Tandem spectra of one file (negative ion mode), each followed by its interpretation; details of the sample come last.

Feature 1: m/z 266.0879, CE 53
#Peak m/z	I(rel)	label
59.0138	999	C2H3O2-
61.0129	207
100.0416	251
130.0635	224
Result: The ion is C9H16NO8-. Estimated probability 0.92. Retention time: 7.9 min.

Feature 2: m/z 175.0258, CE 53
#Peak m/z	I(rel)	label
55.0188	15
59.0138	217	C2H3O2-
67.0189	32
71.0140	169	C3H3O2-
72.9933	56	C2HO3-
73.0297	19
87.0095	999	C3H3O3- loss of C3H4O3
91.9904	11
115.0052	362
175.0260	179	precursor
Result: The ion is C6H7O6-. Estimated probability 0.90. Retention time: 7.9 min.

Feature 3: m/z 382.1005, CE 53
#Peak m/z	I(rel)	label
65.0146	51	C3HN2-
71.0140	35
92.0263	204	C4H2N3-
107.0377	418	C6H5NO-•
117.0222	45
119.0378	44
133.0408	49	C7H5N2O-
134.0487	999	C7H6N2O-•
162.0804	73
206.0688	50	C8H8N5O2-
234.2775	25
373.4027	27
382.1011	144	precursor
Result: The ion is C14H16N5O8-. Estimated probability 1.00. Retention time: 8.1 min.
Chance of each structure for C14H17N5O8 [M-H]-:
- S-N6-succinyladenosine, O=C(O)CC(Nc1ncnc2c1ncn2C1OC(CO)C(O)C1O)C(=O)O: 0.37
- none of these: 0.63

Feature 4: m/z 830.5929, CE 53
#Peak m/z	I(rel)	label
78.9595	999	O3P-
91.9924	194
279.2332	237	C18H31O2-
281.2489	31
283.2650	177	C18H35O2-
303.7498	29
306.1417	31
433.9058	30
580.2772	30
770.5752	182
830.5994	418	precursor
Result: phosphatidylcholine; PC 18:0_18:2; C44H84NO8P; [M+HCOO]-. Retention time: 8.2 min.

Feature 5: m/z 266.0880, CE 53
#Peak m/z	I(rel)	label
53.9149	143
53.9679	138
59.0137	999	C2H3O2-
72.9933	207	C2HO3-
91.9913	883
100.0412	209	C4H6NO2-
Result: The ion is C9H16NO8-. Likely class: Organooxygen compounds. Estimated probability 1.00. Retention time: 8.5 min.

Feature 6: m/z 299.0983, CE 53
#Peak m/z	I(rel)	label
52.0601	162
59.0138	678	C2H3O2-
61.9882	227
71.0142	321	C3H3O2-
101.0256	263
217.2782	189
253.0929	999	C9H17O8- loss of CH2O2
Result: The ion is C10H19O10-. Estimated probability 1.00. Retention time: 8.6 min.

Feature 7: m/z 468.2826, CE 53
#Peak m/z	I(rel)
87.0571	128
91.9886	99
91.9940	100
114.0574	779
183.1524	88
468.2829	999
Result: Unassigned. Retention time: 8.7 min.

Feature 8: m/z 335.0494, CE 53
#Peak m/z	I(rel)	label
69.0096	170	C2HN2O-
91.9913	177
96.0213	225	C3H2N3O-
124.0163	420	C4H2N3O2-
129.8755	53
167.0223	999
224.7867	76
250.2192	61
Result: The ion is C10H7N8O6-. Estimated probability 0.95. Retention time: 8.8 min.

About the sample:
Acquired on: Thermo Q Exactive Orbitrap
Run type: pooled QC
Run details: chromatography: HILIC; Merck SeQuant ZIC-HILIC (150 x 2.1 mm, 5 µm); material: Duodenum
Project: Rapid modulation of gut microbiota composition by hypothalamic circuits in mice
